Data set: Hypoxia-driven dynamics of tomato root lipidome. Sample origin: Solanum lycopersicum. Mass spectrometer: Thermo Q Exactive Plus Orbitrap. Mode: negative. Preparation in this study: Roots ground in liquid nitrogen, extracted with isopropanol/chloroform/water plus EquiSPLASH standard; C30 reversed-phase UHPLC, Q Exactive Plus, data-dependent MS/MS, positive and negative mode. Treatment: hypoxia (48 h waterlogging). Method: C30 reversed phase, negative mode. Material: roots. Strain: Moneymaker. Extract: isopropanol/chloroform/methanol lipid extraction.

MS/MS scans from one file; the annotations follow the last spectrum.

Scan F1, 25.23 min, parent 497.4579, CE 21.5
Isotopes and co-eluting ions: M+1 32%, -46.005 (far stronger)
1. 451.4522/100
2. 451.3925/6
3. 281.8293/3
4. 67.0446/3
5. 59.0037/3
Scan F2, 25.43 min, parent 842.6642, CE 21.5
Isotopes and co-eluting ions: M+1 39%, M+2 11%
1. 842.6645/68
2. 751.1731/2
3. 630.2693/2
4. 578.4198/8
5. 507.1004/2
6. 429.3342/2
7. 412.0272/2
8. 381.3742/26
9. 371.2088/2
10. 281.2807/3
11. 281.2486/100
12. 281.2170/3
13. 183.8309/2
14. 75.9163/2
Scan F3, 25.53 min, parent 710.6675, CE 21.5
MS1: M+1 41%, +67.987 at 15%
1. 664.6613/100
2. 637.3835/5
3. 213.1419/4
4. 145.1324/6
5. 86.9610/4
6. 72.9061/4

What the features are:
F1 (497.4579): Composition C31H61O4-; not identified further. Class: Fatty Acyls.
Peak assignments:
- m/z 451.4522 C30H59O2- loss of CH2O2
F2 (842.6642): C48H93NO8P-; most likely C48H94NO8P as [M-H]-. No structure assigned. Class: Glycerophospholipids.
Peak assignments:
- m/z 842.6645 C48H93NO8P- precursor
- m/z 578.4198 C30H61NO7P-
- m/z 381.3742 C25H49O2-
- m/z 281.2486 C18H33O2-
F3 (710.6675): Composition C44H88NO5-; not identified further. Class: Sphingolipids.
Peak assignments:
- m/z 664.6613 C43H86NO3- loss of CH2O2
